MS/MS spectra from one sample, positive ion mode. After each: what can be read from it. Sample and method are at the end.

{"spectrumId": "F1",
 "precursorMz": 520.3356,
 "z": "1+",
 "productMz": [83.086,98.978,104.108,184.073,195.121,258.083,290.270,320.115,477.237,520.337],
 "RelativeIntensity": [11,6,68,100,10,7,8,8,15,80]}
Fragments are those of a lysophosphatidylcholine. Mass fits LPC 18:2, C26H50NO7P, as [M+H]+. Observed at 867 s.
Peak assignments: 520.337: C26H51NO7P+ (precursor); 290.270: C16H36NO3+; 184.073: C5H15NO4P+; 104.108: C5H14NO+; 83.086: C6H11+

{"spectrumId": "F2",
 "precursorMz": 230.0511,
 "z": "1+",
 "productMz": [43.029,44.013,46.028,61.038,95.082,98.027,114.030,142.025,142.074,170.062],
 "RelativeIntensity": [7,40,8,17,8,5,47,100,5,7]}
Ion C6H8N5O5+; neutral C6H7N5O5, RDBE 6; structure open. Observed at 871 s.
Peak assignments: 142.025: C4H4N3O3+ (loss of C2H4N2O2); 114.030: C3H4N3O2+ (loss of C3H4N2O3); 46.028: CH4NO+ (loss of C5H4N4O4); 44.013: CH2NO+ (loss of C5H6N4O4)

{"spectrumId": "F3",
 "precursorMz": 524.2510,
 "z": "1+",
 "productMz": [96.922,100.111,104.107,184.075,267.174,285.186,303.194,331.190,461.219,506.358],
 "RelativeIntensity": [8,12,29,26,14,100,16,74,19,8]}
The ion is C26H38NO10+. Confidence 0.98. Observed at 884 s.
Peak assignments: 461.219: C25H33O8+ (loss of CH5NO2); 331.190: C20H27O4+ (loss of C6H11NO6); 303.194: C19H27O3+; 285.186: C19H25O2+; 267.174: C19H23O+; 184.075: C12H10NO+

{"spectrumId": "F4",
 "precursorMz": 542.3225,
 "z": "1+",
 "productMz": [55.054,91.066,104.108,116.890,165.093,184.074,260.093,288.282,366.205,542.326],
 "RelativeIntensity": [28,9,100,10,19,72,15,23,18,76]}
[M+H]+ of LPC 20:5, C28H48NO7P (rule-based lipid annotation). Observed at 888 s.
Peak assignments: 542.326: C28H49NO7P+ (precursor); 366.205: C16H33NO6P+ (loss of C12H16O); 260.093: C14H14NO4+; 184.074: C5H15NO4P+; 104.108: C5H14NO+; 55.054: C4H7+

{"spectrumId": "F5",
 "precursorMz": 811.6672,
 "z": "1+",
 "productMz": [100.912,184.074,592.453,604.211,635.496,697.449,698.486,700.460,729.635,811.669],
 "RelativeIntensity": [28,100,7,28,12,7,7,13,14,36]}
sphingomyelin; SM 42:3;O2; C47H91N2O6P; [M+H]+. Observed at 889 s.
Peak assignments: 811.669: C47H92N2O6P+ (precursor); 184.074: C5H15NO4P+

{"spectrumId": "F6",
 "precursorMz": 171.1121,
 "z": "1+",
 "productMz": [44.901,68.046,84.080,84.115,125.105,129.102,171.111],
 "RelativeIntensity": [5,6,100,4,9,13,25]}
The ion is C8H15N2O2+. Likely class: Carboxylic acids and derivatives. Confidence 1.00. Observed at 915 s.
Peak assignments: 171.111: C8H15N2O2+ (precursor); 129.102: C6H13N2O+ (loss of C2H2O); 84.080: C5H10N+ (loss of C3H5NO2)
Structure candidates for C8H16N2O3 [M+H-H2O]+, most likely first: 0.30 N-alpha-acetyllysine, CC(=O)NC(CCCCN)C(=O)O; 0.70 none of these

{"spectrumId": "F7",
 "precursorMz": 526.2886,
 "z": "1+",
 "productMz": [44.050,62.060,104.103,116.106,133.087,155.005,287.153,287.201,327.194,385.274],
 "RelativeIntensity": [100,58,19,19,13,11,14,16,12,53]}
The ion is best explained as C27H45NO7P+. Observed at 918 s.
Peak assignments: 385.274: C25H37O3+ (loss of C2H8NO4P); 287.201: C19H27O2+; 287.153: C17H21NO3+•; 116.106: C6H14NO+; 62.060: C2H8NO+; 44.050: C2H6N+

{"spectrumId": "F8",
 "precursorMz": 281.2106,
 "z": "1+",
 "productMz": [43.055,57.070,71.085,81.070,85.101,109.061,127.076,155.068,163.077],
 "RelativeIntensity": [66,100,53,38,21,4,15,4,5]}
The ion is C17H29O3+. Confidence 0.99. Observed at 921 s.
Peak assignments: 127.076: C7H11O2+ (loss of C10H18O); 85.101: C6H13+ (loss of C11H16O3); 81.070: C6H9+; 71.085: C5H11+; 57.070: C4H9+; 43.055: C3H7+

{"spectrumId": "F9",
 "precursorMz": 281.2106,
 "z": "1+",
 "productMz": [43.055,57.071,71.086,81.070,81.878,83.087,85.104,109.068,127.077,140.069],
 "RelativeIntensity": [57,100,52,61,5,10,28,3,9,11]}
The ion is C17H29O3+. Confidence 0.99. Observed at 923 s.
Peak assignments: 81.070: C6H9+; 71.086: C5H11+; 57.071: C4H9+; 43.055: C3H7+

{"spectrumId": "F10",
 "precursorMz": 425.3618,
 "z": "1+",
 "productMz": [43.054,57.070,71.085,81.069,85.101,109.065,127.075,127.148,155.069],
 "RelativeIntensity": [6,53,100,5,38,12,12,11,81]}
Level 2: DINCH | C26H48O4 | [M+H]+ | CC(C)CCCCCCOC(=O)C1CCCCC1C(=O)OCCCCCCC(C)C. Observed at 969 s.
Peak assignments: 155.069: C8H11O3+; 127.148: C9H19+; 127.075: C7H11O2+; 109.065: C7H9O+; 85.101: C6H13+; 71.085: C5H11+; 57.070: C4H9+

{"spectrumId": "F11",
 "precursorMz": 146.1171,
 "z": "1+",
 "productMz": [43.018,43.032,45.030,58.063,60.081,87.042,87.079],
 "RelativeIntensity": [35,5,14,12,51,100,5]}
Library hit: Deoxycarnitine; C7H16NO2; [M]+; C[N+](C)(C)CCCC(=O)O. No standard was run, so an isomer is possible. Observed at 988 s.
Peak assignments: 60.081: C3H10N+ protonated trimethylamine; 43.018: C2H3O+ (loss of C5H13NO)

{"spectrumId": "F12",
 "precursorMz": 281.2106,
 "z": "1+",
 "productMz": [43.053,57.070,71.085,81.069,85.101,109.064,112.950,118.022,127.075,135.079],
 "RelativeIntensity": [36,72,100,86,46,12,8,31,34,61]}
The ion is C17H29O3+. Confidence 0.99. Observed at 992 s.
Peak assignments: 135.079: C9H11O+ (loss of C8H18O2); 127.075: C7H11O2+ (loss of C10H18O); 109.064: C7H9O+ (loss of C10H20O2); 85.101: C6H13+ (loss of C11H16O3); 71.085: C5H11+; 57.070: C4H9+; 43.053: C3H7+

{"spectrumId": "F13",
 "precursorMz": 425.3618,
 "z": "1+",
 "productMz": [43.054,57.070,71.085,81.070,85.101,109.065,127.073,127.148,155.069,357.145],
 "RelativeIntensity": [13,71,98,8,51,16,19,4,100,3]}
Putatively DINCH (C26H48O4, [M+H]+): CC(C)CCCCCCOC(=O)C1CCCCC1C(=O)OCCCCCCC(C)C. Observed at 1014 s.
Peak assignments: 155.069: C8H11O3+; 127.148: C9H19+; 109.065: C7H9O+; 85.101: C6H13+; 81.070: C6H9+; 71.085: C5H11+; 57.070: C4H9+

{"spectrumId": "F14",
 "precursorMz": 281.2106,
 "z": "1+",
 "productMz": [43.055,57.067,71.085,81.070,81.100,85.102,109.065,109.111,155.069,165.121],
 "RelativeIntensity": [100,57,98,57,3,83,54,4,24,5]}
The ion is C17H29O3+. Confidence 0.99. Observed at 1025 s.
Peak assignments: 109.065: C7H9O+ (loss of C10H20O2); 85.102: C6H13+ (loss of C11H16O3); 81.070: C6H9+; 71.085: C5H11+; 43.055: C3H7+

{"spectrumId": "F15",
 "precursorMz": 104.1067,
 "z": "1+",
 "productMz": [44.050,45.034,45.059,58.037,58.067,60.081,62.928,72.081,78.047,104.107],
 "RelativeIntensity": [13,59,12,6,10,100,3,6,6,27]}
Level 2: Choline | C5H14NO | [M]+ | C[N+](C)(C)CCO. Observed at 1039 s.
Peak assignments: 104.107: C5H14NO+ (precursor); 60.081: C3H10N+ protonated trimethylamine; 45.034: C2H5O+ (loss of C3H9N); 44.050: C2H6N+ (loss of C3H8O)

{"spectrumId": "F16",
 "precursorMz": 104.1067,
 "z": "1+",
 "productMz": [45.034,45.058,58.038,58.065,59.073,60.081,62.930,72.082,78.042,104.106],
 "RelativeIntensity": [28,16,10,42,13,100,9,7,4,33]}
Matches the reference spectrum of Choline. Formula C5H14NO, ion [M]+, structure [N+](C)(C)(C)CCO. A positional isomer or stereoisomer could give the same spectrum. Observed at 1043 s.
Peak assignments: 104.106: C5H14NO+ (precursor); 60.081: C3H10N+ protonated trimethylamine; 58.065: C3H8N+ dimethyliminium; 45.034: C2H5O+ (loss of C3H9N)

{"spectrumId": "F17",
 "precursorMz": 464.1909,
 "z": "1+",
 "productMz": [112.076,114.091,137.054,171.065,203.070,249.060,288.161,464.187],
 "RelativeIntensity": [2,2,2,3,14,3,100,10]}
C23H30NO9+; most likely C23H29NO9 as [M+H]+. No structure assigned. Confidence 0.95. Observed at 1215 s.
Peak assignments: 464.187: C23H30NO9+ (precursor); 288.161: C17H22NO3+ (loss of C6H8O6); 203.070: C12H11O3+
Structure candidates for C23H29NO9 [M+H]+, most likely first: 0.21 COc1cc(C=CC=CC(=O)N2CCCCC2)ccc1OC1OC(C(=O)O)C(O)C(O)C1O (in silico); 0.03 COc1ccc(C=CC=CC(=O)N2CCCCC2)cc1OC1OC(C(=O)O)C(O)C(O)C1O (in silico); 0.76 none of these

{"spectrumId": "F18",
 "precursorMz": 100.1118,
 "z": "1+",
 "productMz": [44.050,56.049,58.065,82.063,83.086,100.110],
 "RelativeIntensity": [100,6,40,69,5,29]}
C6H14N+; most likely C6H13N as [M+H]+. No structure assigned. Confidence 0.92. Observed at 1236 s.
Peak assignments: 83.086: C6H11+ (loss of NH3); 58.065: C3H8N+ (loss of C3H6); 56.049: C3H6N+ (loss of C3H8); 44.050: C2H6N+ (loss of C4H8)
Structure candidates for C6H13N [M+H]+, most likely first: 0.14 1-ethyl-2-methylcyclopropan-1-amine, CCC1(N)CC1C; 0.05 N-ethenyl-N-methylpropan-1-amine, C=CN(C)CCC; 0.05 1,2,3-trimethylazetidine, CC1CN(C)C1C; 0.76 none of these

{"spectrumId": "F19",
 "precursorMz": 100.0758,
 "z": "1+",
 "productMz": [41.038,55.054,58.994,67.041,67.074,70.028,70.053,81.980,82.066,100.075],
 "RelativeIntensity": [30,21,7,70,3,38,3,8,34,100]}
The ion is C5H10NO+. Confidence 0.98. Observed at 1285 s.
Peak assignments: 100.075: C5H10NO+ (precursor); 82.066: C5H8N+ (loss of H2O); 70.028: C3H4NO+ (loss of C2H6); 55.054: C4H7+ (loss of CH3NO); 41.038: C3H5+ (loss of C2H5NO)

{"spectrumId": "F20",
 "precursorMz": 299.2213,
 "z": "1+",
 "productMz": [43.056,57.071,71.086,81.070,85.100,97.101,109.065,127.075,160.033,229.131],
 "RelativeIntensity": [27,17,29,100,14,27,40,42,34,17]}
C17H31O4+; most likely C17H30O4 as [M+H]+. No structure assigned. Confidence 0.95. Observed at 1365 s.
Peak assignments: 127.075: C7H11O2+ (loss of C10H20O2); 109.065: C7H9O+ (loss of C10H22O3); 97.101: C7H13+; 85.100: C6H13+; 81.070: C6H9+; 71.086: C5H11+
Structure candidates for C17H30O4 [M+H]+, most likely first: 0.07 2-(7-methyloctoxycarbonyl)cyclohexane-1-carboxylic acid, CC(C)CCCCCCOC(=O)C1CCCCC1C(=O)O (in silico); 0.05 Mono-isononyl-cyclohexane-1,2-dicarboxylate, CCCCC(C)CCCOC(=O)C1CCCCC1C(=O)O; 0.88 none of these

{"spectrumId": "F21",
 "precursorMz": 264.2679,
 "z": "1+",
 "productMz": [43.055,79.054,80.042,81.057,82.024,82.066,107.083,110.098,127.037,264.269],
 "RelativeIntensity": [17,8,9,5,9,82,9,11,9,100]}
The ion is C18H34N+. Confidence 0.93. Observed at 1403 s.
Peak assignments: 264.269: C18H34N+ (precursor); 82.066: C5H8N+ (loss of C13H26); 79.054: C6H7+ (loss of C12H27N); 43.055: C3H7+

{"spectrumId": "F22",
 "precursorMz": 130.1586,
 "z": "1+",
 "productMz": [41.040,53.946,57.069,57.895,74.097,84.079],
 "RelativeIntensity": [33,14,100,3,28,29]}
The ion is C8H20N+. Confidence 1.00. Observed at 1443 s.
Peak assignments: 74.097: C4H12N+ (loss of C4H8); 57.069: C4H9+ (loss of C4H11N); 41.040: C3H5+ (loss of C5H15N)

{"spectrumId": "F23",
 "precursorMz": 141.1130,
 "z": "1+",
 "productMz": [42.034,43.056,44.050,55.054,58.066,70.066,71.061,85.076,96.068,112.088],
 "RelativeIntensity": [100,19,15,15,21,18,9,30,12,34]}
Level 3: C6H12N4 | [M+H]+ | Methenamine or isomer | C1N2CN3CN1CN(C2)C3. Observed at 1445 s.
Peak assignments: 112.088: C5H10N3+ (loss of CH3N); 85.076: C4H9N2+ (loss of C2H4N2); 58.066: C3H8N+ (loss of C3H5N3); 44.050: C2H6N+ (loss of C4H7N3); 42.034: C2H4N+ (loss of C4H9N3)

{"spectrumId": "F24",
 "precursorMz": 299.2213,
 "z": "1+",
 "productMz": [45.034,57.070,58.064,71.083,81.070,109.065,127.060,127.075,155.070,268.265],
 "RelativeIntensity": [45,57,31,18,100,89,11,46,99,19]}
C17H31O4+; most likely C17H30O4 as [M+H]+. No structure assigned. Confidence 0.96. Observed at 1482 s.
Peak assignments: 155.070: C8H11O3+ (loss of C9H20O); 127.075: C7H11O2+ (loss of C10H20O2); 109.065: C7H9O+ (loss of C10H22O3); 81.070: C6H9+; 57.070: C4H9+; 45.034: C2H5O+
Structure candidates for C17H30O4 [M+H]+, most likely first: 0.07 2-(7-methyloctoxycarbonyl)cyclohexane-1-carboxylic acid, CC(C)CCCCCCOC(=O)C1CCCCC1C(=O)O (in silico); 0.05 Mono-isononyl-cyclohexane-1,2-dicarboxylate, CCCCC(C)CCCOC(=O)C1CCCCC1C(=O)O; 0.88 none of these

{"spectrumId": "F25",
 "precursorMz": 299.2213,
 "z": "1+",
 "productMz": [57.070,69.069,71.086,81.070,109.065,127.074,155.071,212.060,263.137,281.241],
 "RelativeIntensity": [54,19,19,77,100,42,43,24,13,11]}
C17H31O4+; most likely C17H30O4 as [M+H]+. No structure assigned. Confidence 0.96. Observed at 1483 s.
Peak assignments: 155.071: C8H11O3+ (loss of C9H20O); 109.065: C7H9O+ (loss of C10H22O3); 81.070: C6H9+; 71.086: C5H11+; 69.069: C5H9+; 57.070: C4H9+
Structure candidates for C17H30O4 [M+H]+, most likely first: 0.07 2-(7-methyloctoxycarbonyl)cyclohexane-1-carboxylic acid, CC(C)CCCCCCOC(=O)C1CCCCC1C(=O)O (in silico); 0.05 Mono-isononyl-cyclohexane-1,2-dicarboxylate, CCCCC(C)CCCOC(=O)C1CCCCC1C(=O)O; 0.88 none of these

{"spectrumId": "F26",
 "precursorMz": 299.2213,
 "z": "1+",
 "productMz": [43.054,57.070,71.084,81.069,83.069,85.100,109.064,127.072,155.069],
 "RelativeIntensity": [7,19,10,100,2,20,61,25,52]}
C17H31O4+; most likely C17H30O4 as [M+H]+. No structure assigned. Confidence 0.99. Observed at 1574 s.
Peak assignments: 155.069: C8H11O3+ (loss of C9H20O); 109.064: C7H9O+ (loss of C10H22O3); 85.100: C6H13+; 81.069: C6H9+; 57.070: C4H9+; 43.054: C3H7+
Structure candidates for C17H30O4 [M+H]+, most likely first: 0.07 2-(7-methyloctoxycarbonyl)cyclohexane-1-carboxylic acid, CC(C)CCCCCCOC(=O)C1CCCCC1C(=O)O (in silico); 0.05 Mono-isononyl-cyclohexane-1,2-dicarboxylate, CCCCC(C)CCCOC(=O)C1CCCCC1C(=O)O; 0.88 none of these

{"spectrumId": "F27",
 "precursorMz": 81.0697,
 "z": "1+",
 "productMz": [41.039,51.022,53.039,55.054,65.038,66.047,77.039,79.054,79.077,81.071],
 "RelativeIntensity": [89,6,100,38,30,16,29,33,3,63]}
Tentative composition C6H9+. Confidence 0.73. Observed at 1872 s.
Peak assignments: 65.038: C5H5+ (loss of CH4); 55.054: C4H7+ (loss of C2H2); 53.039: C4H5+ (loss of C2H4); 51.022: C4H3+ (loss of C2H6); 41.039: C3H5+ (loss of C3H4)

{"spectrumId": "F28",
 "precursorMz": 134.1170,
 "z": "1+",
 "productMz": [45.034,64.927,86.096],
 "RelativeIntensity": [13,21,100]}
C6H16NO2+; most likely C6H15NO2 as [M+H]+. No structure assigned. Confidence 0.92. Observed at 1970 s.
Peak assignments: 86.096: C5H12N+ (loss of CH4O2); 45.034: C2H5O+ (loss of C4H11NO)

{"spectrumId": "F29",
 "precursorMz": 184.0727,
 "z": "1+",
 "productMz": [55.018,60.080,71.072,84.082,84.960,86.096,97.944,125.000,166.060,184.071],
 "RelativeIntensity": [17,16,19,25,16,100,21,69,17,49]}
The ion is C5H15NO4P+. Confidence 1.00. Observed at 2212 s.
Peak assignments: 184.071: C5H15NO4P+ (precursor); 125.000: C2H6O4P+ (loss of C3H9N); 86.096: C5H12N+ (loss of H3PO4); 84.082: C5H10N+ (loss of H5O4P); 60.080: C3H10N+ (loss of C2H5O4P); 55.018: C3H3O+ (loss of C2H12NO3P)

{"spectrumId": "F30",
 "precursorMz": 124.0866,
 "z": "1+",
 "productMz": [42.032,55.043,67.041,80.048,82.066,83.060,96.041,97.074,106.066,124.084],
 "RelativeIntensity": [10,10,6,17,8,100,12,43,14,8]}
The ion is C6H10N3+. Confidence 0.99. Observed at 2362 s.
Peak assignments: 83.060: C4H7N2+ (loss of C2H3N); 82.066: C5H8N+ (loss of CH2N2); 80.048: C5H6N+ (loss of CH4N2)

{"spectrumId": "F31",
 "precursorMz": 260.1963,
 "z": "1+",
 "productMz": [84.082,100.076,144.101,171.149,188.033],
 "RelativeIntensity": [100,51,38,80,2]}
C12H26N3O3+; most likely C12H25N3O3 as [M+H]+. No structure assigned. Confidence 0.99. Observed at 2595 s.
Peak assignments: 171.149: C9H19N2O+ (loss of C3H7NO2); 144.101: C7H14NO2+ (loss of C5H12N2O); 100.076: C5H10NO+ (loss of C7H16N2O2); 84.082: C5H10N+ (loss of C7H16N2O3)
Structure candidates for C12H25N3O3 [M+H]+, most likely first: 0.22 CC(=O)NCCCNCCCCNCCC(=O)O (in silico); 0.78 none of these

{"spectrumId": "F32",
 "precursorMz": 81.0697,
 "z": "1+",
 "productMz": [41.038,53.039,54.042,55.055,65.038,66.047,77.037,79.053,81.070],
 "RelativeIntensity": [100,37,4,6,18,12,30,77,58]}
Tentative composition C6H9+. Confidence 0.73. Observed at 3281 s.
Peak assignments: 81.070: C6H9+ (precursor); 65.038: C5H5+ (loss of CH4); 55.055: C4H7+ (loss of C2H2); 53.039: C4H5+ (loss of C2H4); 41.038: C3H5+ (loss of C3H4)

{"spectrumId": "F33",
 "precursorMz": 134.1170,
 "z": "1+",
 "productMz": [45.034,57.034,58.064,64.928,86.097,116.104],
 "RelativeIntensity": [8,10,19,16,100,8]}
The ion is C6H16NO2+. Confidence 1.00. Observed at 3460 s.
Peak assignments: 86.097: C5H12N+ (loss of CH4O2); 58.064: C3H8N+ (loss of C3H8O2); 57.034: C3H5O+ (loss of C3H11NO); 45.034: C2H5O+ (loss of C4H11NO)

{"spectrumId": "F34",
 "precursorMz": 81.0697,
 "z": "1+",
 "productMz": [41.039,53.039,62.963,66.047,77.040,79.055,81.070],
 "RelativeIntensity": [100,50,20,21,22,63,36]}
Tentative composition C6H9+. Confidence 0.73. Observed at 3542 s.
Peak assignments: 81.070: C6H9+ (precursor); 53.039: C4H5+ (loss of C2H4); 41.039: C3H5+ (loss of C3H4)

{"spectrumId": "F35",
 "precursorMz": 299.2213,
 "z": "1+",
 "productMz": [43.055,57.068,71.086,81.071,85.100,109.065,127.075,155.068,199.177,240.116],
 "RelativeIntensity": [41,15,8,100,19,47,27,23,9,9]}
C17H31O4+; most likely C17H30O4 as [M+H]+. No structure assigned. Confidence 0.97. Observed at 3592 s.
Peak assignments: 127.075: C7H11O2+ (loss of C10H20O2); 109.065: C7H9O+ (loss of C10H22O3); 81.071: C6H9+; 71.086: C5H11+; 43.055: C3H7+
Structure candidates for C17H30O4 [M+H]+, most likely first: 0.07 2-(7-methyloctoxycarbonyl)cyclohexane-1-carboxylic acid, CC(C)CCCCCCOC(=O)C1CCCCC1C(=O)O (in silico); 0.05 Mono-isononyl-cyclohexane-1,2-dicarboxylate, CCCCC(C)CCCOC(=O)C1CCCCC1C(=O)O; 0.88 none of these

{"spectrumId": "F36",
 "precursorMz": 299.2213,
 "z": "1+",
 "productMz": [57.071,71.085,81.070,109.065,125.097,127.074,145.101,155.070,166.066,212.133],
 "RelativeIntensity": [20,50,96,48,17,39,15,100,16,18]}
C17H31O4+; most likely C17H30O4 as [M+H]+. No structure assigned. Confidence 0.96. Observed at 3882 s.
Peak assignments: 155.070: C8H11O3+ (loss of C9H20O); 145.101: C11H13+ (loss of C6H18O4); 127.074: C7H11O2+ (loss of C10H20O2); 125.097: C8H13O+ (loss of C9H18O3); 109.065: C7H9O+ (loss of C10H22O3); 81.070: C6H9+; 71.085: C5H11+
Structure candidates for C17H30O4 [M+H]+, most likely first: 0.07 2-(7-methyloctoxycarbonyl)cyclohexane-1-carboxylic acid, CC(C)CCCCCCOC(=O)C1CCCCC1C(=O)O (in silico); 0.05 Mono-isononyl-cyclohexane-1,2-dicarboxylate, CCCCC(C)CCCOC(=O)C1CCCCC1C(=O)O; 0.88 none of these

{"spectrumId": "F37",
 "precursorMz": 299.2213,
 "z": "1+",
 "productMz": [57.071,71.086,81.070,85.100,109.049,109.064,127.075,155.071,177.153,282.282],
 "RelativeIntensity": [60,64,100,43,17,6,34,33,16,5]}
C17H31O4+; most likely C17H30O4 as [M+H]+. No structure assigned. Confidence 0.97. Observed at 3917 s.
Peak assignments: 155.071: C8H11O3+ (loss of C9H20O); 127.075: C7H11O2+ (loss of C10H20O2); 109.064: C7H9O+ (loss of C10H22O3); 109.049: C3H9O4+ (loss of C14H22); 85.100: C6H13+; 81.070: C6H9+; 71.086: C5H11+
Structure candidates for C17H30O4 [M+H]+, most likely first: 0.07 2-(7-methyloctoxycarbonyl)cyclohexane-1-carboxylic acid, CC(C)CCCCCCOC(=O)C1CCCCC1C(=O)O (in silico); 0.05 Mono-isononyl-cyclohexane-1,2-dicarboxylate, CCCCC(C)CCCOC(=O)C1CCCCC1C(=O)O; 0.88 none of these

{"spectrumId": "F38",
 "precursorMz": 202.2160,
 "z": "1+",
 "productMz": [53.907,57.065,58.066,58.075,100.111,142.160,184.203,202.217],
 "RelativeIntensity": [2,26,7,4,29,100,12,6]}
C12H28NO+; most likely C12H27NO as [M+H]+. No structure assigned. Confidence 0.99. Observed at 4109 s.
Peak assignments: 202.217: C12H28NO+ (precursor); 142.160: C9H20N+ (loss of C3H8O); 100.111: C6H14N+ (loss of C6H14O)
Structure candidates for C12H27NO [M+H]+, most likely first: 0.14 4-(dibutylamino)butan-2-ol, CCCCN(CCCC)CCC(C)O (in silico); 0.86 none of these

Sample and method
Organism or sample type: Homo sapiens
MS platform: 6545 Q-TOF LC/MS
Sample metadata: dose: 10 uL injection; gradient duration: 120 min
Dataset: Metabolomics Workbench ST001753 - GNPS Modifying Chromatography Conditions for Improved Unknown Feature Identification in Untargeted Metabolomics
Tags: GNPS
Repository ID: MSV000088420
